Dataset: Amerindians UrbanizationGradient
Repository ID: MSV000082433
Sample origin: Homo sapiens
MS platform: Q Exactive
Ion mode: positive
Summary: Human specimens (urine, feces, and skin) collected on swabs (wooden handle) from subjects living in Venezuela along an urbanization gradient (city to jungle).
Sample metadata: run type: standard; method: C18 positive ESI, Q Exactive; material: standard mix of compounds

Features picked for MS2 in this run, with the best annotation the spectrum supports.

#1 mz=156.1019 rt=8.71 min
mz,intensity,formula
51.941,8,
55.055,22,C4H7+ loss of C4H7NO2
67.055,41,C5H7+ loss of C3H7NO2
69.070,41,C5H9+ loss of C3H5NO2
71.050,8,C4H7O+ loss of C4H7NO
72.938,17,
74.938,9,
81.070,22,C6H9+ loss of C2H5NO2
83.049,9,C5H7O+ loss of C3H7NO
83.086,8,C6H11+ loss of C2H3NO2
93.070,24,C7H9+ loss of CH5NO2
95.049,18,C6H7O+ loss of C2H7NO
95.086,46,C7H11+ loss of CH3NO2
97.065,30,C6H9O+ loss of C2H5NO
109.065,16,C7H9O+ loss of CH5NO
109.101,22,
110.060,17,C6H8NO+ loss of C2H6O
111.044,10,C6H7O2+ loss of C2H7N
111.081,27,C7H11O+ loss of CH3NO
113.964,19,
115.964,36,
119.951,8,
131.974,9,
133.975,17,
138.092,17,C8H12NO+ loss of H2O
139.076,19,C8H11O2+ loss of NH3
149.962,15,
156.102,100,C8H14NO2+ precursor
What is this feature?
The ion is C8H14NO2+.

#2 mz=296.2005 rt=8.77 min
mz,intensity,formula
95.086,11,C7H11+
109.101,8,C8H13+ loss of C12H13NO
133.065,31,C9H9O+ loss of C11H17N
159.081,100,C11H11O+ loss of C9H15N
255.174,22,C18H23O+ loss of C2H3N
256.178,3,
Annotation?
Best ion formula, uncertain: C20H26NO+.

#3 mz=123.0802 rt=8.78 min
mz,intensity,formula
55.055,5,C4H7+ loss of C4H4O
67.055,43,C5H7+ loss of C3H4O
72.938,8,
79.054,60,C6H7+ loss of C2H4O
81.070,72,C6H9+ loss of C2H2O
82.053,54,
95.049,100,C6H7O+ loss of C2H4
95.086,30,C7H11+ loss of CO
96.044,40,
96.081,5,
97.039,4,
105.034,4,
105.070,6,C8H9+ loss of H2O
123.081,38,C8H11O+ precursor
What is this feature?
The ion is C8H11O+.

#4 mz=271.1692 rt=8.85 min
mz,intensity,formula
71.049,4,C4H7O+
81.070,10,C6H9+ loss of C12H14O2
93.070,6,C7H9+ loss of C11H14O2
107.049,4,C7H7O+ loss of C11H16O
107.086,8,C8H11+ loss of C10H12O2
121.065,3,C8H9O+ loss of C10H14O
133.065,72,C9H9O+ loss of C9H14O
134.068,3,
145.065,7,C10H9O+ loss of C8H14O
157.065,71,C11H9O+ loss of C7H14O
158.068,4,
159.081,64,C11H11O+ loss of C7H12O
183.081,7,C13H11O+ loss of C5H12O
197.096,32,C14H13O+ loss of C4H10O
198.102,3,
201.127,14,C14H17O+ loss of C4H6O
211.112,7,C15H15O+ loss of C3H8O
213.128,15,C15H17O+ loss of C3H6O
253.159,100,C18H21O+ loss of H2O
254.162,9,
271.169,44,C18H23O2+ precursor
What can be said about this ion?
Neutral formula C18H22O2 ([M+H]+); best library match Estrone, SMILES CC12CCC3c4ccc(O)cc4CCC3C1CCC2=O.
